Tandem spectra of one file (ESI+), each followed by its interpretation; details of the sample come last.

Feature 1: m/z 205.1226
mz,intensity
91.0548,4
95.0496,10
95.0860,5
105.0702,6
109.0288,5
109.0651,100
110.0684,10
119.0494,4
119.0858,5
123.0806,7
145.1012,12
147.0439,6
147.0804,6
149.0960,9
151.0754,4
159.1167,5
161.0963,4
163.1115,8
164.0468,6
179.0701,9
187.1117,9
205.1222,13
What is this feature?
The ion is C13H17O2+. Observed at 3.5 min.
Peaks: 95.0496 = C6H7O+ | 95.0860 = C7H11+ | 105.0702 = C8H9+ | 109.0288 = C6H5O2+ (loss of C7H12) | 109.0651 = C7H9O+ (loss of C6H8O) | 119.0494 = C8H7O+ (loss of C5H10O) | 119.0858 = C9H11+ (loss of C4H6O2) | 123.0806 = C8H11O+ (loss of C5H6O) | 145.1012 = C11H13+ (loss of C2H4O2) | 147.0439 = C9H7O2+ (loss of C4H10) | 147.0804 = C10H11O+ (loss of C3H6O) | 149.0960 = C10H13O+ (loss of C3H4O) | 151.0754 = C9H11O2+ (loss of C4H6) | 159.1167 = C12H15+ (loss of CH2O2) | 161.0963 = C11H13O+ (loss of C2H4O) | 163.1115 = C11H15O+ (loss of C2H2O) | 187.1117 = C13H15O+ (loss of H2O) | 205.1222 = precursor

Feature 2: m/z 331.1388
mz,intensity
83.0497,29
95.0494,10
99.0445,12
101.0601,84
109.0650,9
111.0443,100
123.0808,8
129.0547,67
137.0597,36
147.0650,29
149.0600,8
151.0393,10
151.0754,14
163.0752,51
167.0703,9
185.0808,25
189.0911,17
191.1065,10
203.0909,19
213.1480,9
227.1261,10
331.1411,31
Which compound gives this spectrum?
Ion C15H23O8+, likely [M+H]+ of C15H22O8; structure open. Observed at 2.6 min.
Peaks: 83.0497 = C5H7O+ | 95.0494 = C6H7O+ | 99.0445 = C5H7O2+ | 101.0601 = C5H9O2+ | 109.0650 = C7H9O+ | 111.0443 = C6H7O2+ | 123.0808 = C8H11O+ | 129.0547 = C6H9O3+ | 137.0597 = C8H9O2+ | 147.0650 = C6H11O4+ | 149.0600 = C9H9O2+ | 151.0393 = C8H7O3+ | 151.0754 = C9H11O2+ | 163.0752 = C10H11O2+ | 167.0703 = C9H11O3+ | 185.0808 = C9H13O4+ | 189.0911 = C12H13O2+ | 191.1065 = C12H15O2+ | 203.0909 = C9H15O5+ | 213.1480 = C12H21O3+ | 331.1411 = precursor

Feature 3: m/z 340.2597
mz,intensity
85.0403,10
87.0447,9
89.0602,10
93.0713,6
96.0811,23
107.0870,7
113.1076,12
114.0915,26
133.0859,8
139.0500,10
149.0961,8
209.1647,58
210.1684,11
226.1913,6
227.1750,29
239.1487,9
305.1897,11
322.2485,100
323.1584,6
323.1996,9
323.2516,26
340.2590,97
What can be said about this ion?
Ion C18H34N3O3+, likely [M+H]+ of C18H33N3O3; structure open. Observed at 2.0 min.
Peaks: 85.0403 = C3H5N2O+ | 87.0447 = C4H7O2+ | 96.0811 = C6H10N+ | 113.1076 = C6H13N2+ | 114.0915 = C6H12NO+ | 139.0500 = C6H7N2O2+ | 149.0961 = C10H13O+ | 209.1647 = C12H21N2O+ | 226.1913 = C12H24N3O+ | 227.1750 = C12H23N2O2+ | 322.2485 = C18H32N3O2+ (loss of H2O) | 340.2590 = precursor
Candidates, with the chance of each: O=C1CCCCCNC(=O)CCCCCNC(=O)CCCCCN1 as [M+H]+, p=52% | 6-[6-(6-aminohexanoylamino)hexanoylamino]hexanoic acid, NCCCCCC(=O)NCCCCCC(=O)NCCCCCC(=O)O as [M+H-H2O]+, p=4% | other, p=44%

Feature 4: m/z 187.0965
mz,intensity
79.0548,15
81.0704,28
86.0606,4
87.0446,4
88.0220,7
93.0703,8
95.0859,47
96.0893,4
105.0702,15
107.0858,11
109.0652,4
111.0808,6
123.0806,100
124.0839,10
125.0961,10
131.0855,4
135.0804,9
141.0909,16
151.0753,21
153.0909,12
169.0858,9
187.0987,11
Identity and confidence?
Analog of Azelaic acid (O=C(O)CCCCCCCC(=O)O); mass difference -2.0157, -H2. So [M+H]+ of C9H14O4. Treat the relationship as a lead only. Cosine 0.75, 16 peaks. Observed at 2.1 min.
Peaks: 79.0548 = C6H7+ | 81.0704 = C6H9+ | 87.0446 = C4H7O2+ | 93.0703 = C7H9+ (loss of C2H6O4) | 95.0859 = C7H11+ (loss of C2H4O4) | 105.0702 = C8H9+ (loss of CH6O4) | 107.0858 = C8H11+ (loss of CH4O4) | 109.0652 = C7H9O+ (loss of C2H6O3) | 111.0808 = C7H11O+ (loss of C2H4O3) | 123.0806 = C8H11O+ (loss of CH2O2 + H2O) | 125.0961 = C8H13O+ (loss of CH2O3) | 141.0909 = C8H13O2+ (loss of CH2O2) | 151.0753 = C9H11O2+ (loss of 2 H2O) | 169.0858 = C9H13O3+ (loss of H2O) | 187.0987 = precursor

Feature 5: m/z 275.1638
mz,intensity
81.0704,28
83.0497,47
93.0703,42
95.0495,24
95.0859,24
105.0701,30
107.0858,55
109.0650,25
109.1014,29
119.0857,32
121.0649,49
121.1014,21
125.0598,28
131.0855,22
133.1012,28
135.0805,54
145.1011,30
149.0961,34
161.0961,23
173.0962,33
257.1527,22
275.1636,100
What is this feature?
The ion is C17H23O3+. Observed at 3.7 min.
Peaks: 81.0704 = C6H9+ | 83.0497 = C5H7O+ | 93.0703 = C7H9+ | 95.0495 = C6H7O+ | 95.0859 = C7H11+ | 105.0701 = C8H9+ | 107.0858 = C8H11+ | 109.0650 = C7H9O+ | 109.1014 = C8H13+ | 119.0857 = C9H11+ | 121.0649 = C8H9O+ | 121.1014 = C9H13+ | 125.0598 = C7H9O2+ | 131.0855 = C10H11+ | 133.1012 = C10H13+ | 135.0805 = C9H11O+ | 145.1011 = C11H13+ | 149.0961 = C10H13O+ | 161.0961 = C11H13O+ | 173.0962 = C12H13O+ | 257.1527 = C17H21O2+ (loss of H2O) | 275.1636 = precursor

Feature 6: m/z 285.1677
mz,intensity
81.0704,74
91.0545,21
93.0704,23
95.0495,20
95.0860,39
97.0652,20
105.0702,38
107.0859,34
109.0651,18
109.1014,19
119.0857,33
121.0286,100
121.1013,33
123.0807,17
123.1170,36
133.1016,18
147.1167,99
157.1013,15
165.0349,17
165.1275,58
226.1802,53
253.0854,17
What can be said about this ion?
Ion C15H25O5+, likely [M+H]+ of C15H24O5; structure open. Observed at 3.6 min.
Peaks: 81.0704 = C6H9+ | 91.0545 = C7H7+ | 93.0704 = C7H9+ | 95.0495 = C6H7O+ | 95.0860 = C7H11+ | 97.0652 = C6H9O+ | 105.0702 = C8H9+ | 107.0859 = C8H11+ | 109.0651 = C7H9O+ | 109.1014 = C8H13+ | 119.0857 = C9H11+ | 121.0286 = C7H5O2+ | 121.1013 = C9H13+ | 123.0807 = C8H11O+ | 123.1170 = C9H15+ | 133.1016 = C10H13+ | 147.1167 = C11H15+ | 157.1013 = C12H13+ | 165.1275 = C11H17O+

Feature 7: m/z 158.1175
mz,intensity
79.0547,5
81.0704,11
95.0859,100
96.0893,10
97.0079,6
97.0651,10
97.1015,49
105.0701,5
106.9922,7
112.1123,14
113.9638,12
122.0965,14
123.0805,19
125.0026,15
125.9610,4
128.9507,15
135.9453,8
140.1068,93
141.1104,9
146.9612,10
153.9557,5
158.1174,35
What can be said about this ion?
The ion is C8H16NO2+. Observed at 1.8 min.
Peaks: 79.0547 = C6H7+ (loss of C2H9NO2) | 81.0704 = C6H9+ (loss of C2H7NO2) | 95.0859 = C7H11+ (loss of CH5NO2) | 97.0651 = C6H9O+ (loss of C2H7NO) | 97.1015 = C7H13+ (loss of CH3NO2) | 105.0701 = C8H9+ (loss of 2 H2O + NH3) | 112.1123 = C7H14N+ (loss of CH2O2) | 122.0965 = C8H12N+ (loss of 2 H2O) | 123.0805 = C8H11O+ (loss of H2O + NH3) | 140.1068 = C8H14NO+ (loss of H2O) | 158.1174 = precursor

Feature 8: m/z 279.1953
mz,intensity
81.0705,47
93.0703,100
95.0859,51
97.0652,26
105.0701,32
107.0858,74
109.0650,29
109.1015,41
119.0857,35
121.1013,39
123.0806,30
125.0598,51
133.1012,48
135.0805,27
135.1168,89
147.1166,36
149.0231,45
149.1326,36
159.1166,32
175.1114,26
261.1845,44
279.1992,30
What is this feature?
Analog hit: 4-hydroxy-6-[2-(2-methyl-1,2,4a,5,6,7,8,8a-octahydronaphthalen-1-yl)ethyl]oxan-2-one | CC1C=CC2CCCCC2C1CCC1CC(O)CC(=O)O1 | [M+H]+ | delta -14.0157 | -CH2. So [M+H]+ of C17H26O3. The link is tentative. Observed at 3.7 min.
Peaks: 81.0705 = C6H9+ | 93.0703 = C7H9+ | 95.0859 = C7H11+ | 105.0701 = C8H9+ | 107.0858 = C8H11+ | 109.1015 = C8H13+ | 119.0857 = C9H11+ | 121.1013 = C9H13+ | 125.0598 = C7H9O2+ | 133.1012 = C10H13+ | 135.1168 = C10H15+ | 147.1166 = C11H15+ | 149.1326 = C11H17+ | 159.1166 = C12H15+ | 175.1114 = C12H15O+ | 261.1845 = C17H25O2+ (loss of H2O)

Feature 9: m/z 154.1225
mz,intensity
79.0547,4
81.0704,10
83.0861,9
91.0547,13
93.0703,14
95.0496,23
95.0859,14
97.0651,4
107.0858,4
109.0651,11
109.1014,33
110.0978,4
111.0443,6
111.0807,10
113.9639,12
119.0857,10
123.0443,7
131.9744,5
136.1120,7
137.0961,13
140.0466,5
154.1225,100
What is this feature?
The ion is C9H16NO+. Observed at 2.3 min.
Peaks: 79.0547 = C6H7+ (loss of C3H9NO) | 81.0704 = C6H9+ (loss of C3H7NO) | 83.0861 = C6H11+ (loss of C3H5NO) | 91.0547 = C7H7+ (loss of C2H9NO) | 93.0703 = C7H9+ (loss of C2H7NO) | 95.0496 = C6H7O+ (loss of C3H9N) | 95.0859 = C7H11+ (loss of C2H5NO) | 97.0651 = C6H9O+ (loss of C3H7N) | 107.0858 = C8H11+ (loss of CH5NO) | 109.0651 = C7H9O+ (loss of C2H7N) | 109.1014 = C8H13+ (loss of CH3NO) | 111.0807 = C7H11O+ (loss of C2H5N) | 119.0857 = C9H11+ (loss of H2O + NH3) | 136.1120 = C9H14N+ (loss of H2O) | 137.0961 = C9H13O+ (loss of NH3) | 154.1225 = precursor

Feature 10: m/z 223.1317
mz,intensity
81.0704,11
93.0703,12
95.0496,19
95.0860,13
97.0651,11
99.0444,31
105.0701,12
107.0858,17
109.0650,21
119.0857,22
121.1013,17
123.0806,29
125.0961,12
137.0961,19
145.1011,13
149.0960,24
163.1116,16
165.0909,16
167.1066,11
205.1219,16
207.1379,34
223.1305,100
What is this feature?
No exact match. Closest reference: Dihydroartemisinin, CC1CCC2C(C)C(O)OC3OC4(C)CCC1C32OO4 ([M+H-2H2O]+ 249.1485), shifted by -26.0157 (-C2H2). Ion formula C13H19O3+. The formula is firmer than the structure. Observed at 2.6 min.
Peaks: 81.0704 = C6H9+ | 93.0703 = C7H9+ | 95.0496 = C6H7O+ | 95.0860 = C7H11+ | 97.0651 = C6H9O+ | 99.0444 = C5H7O2+ | 105.0701 = C8H9+ | 107.0858 = C8H11+ | 109.0650 = C7H9O+ | 119.0857 = C9H11+ | 121.1013 = C9H13+ | 123.0806 = C8H11O+ | 137.0961 = C9H13O+ (loss of C4H6O2) | 145.1011 = C11H13+ (loss of C2H6O3) | 149.0960 = C10H13O+ (loss of C3H6O2) | 163.1116 = C11H15O+ (loss of C2H4O2) | 165.0909 = C10H13O2+ (loss of C3H6O) | 205.1219 = C13H17O2+ (loss of H2O) | 223.1305 = precursor

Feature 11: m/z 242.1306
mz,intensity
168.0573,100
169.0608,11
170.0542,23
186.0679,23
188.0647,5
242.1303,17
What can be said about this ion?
[M+H]+ of C13H20ClNO: threo-Dihydrobupropion, CC(NC(C)(C)C)C(O)c1cccc(Cl)c1. Class: Benzene and substituted derivatives. Observed at 2.9 min.
Peaks: 168.0573 = C9H11ClN+ (loss of C4H10O) | 186.0679 = C9H13ClNO+ (loss of C4H8) | 242.1303 = precursor
Candidates for C13H20ClNO [M+H]+, with the chance of each: threo-Dihydrobupropion, CC(NC(C)(C)C)C(O)c1cccc(Cl)c1, p=96% | other, p=4%

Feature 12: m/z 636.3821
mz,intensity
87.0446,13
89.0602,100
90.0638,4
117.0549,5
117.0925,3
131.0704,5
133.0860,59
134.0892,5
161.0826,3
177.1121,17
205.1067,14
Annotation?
Ion C27H58NO15+, likely [M+NH4]+ of C27H54O15; structure open. Class: Carboxylic acids and derivatives. Observed at 2.8 min.
Peaks: 87.0446 = C4H7O2+ | 89.0602 = C4H9O2+ | 117.0549 = C5H9O3+ | 131.0704 = C6H11O3+ | 133.0860 = C6H13O3+ | 177.1121 = C8H17O4+ | 205.1067 = C9H17O5+
Candidates for C27H54O15 [M+NH4]+, with the chance of each: O=C(O)CCOCCOCCOCCOCCOCCOCCOCCOCCOCCOCCOCCOCCO, p=18% | COC(=O)COCCOCCOCCOCCOCCOCCOCCOCCOCCOCCOCCOCCO, p=13% | O=COCCOCCOCCOCCOCCOCCOCCOCCOCCOCCOCCOCCOCCO (in silico), p=5% | other, p=64%

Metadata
Listed for the study as a whole: Homo sapiens, environmental samples
Mass spectrometer: Orbitrap (Q-Exactive)
Study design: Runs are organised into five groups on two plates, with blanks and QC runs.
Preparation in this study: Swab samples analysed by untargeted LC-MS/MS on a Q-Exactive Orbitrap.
Material: swab
Accession: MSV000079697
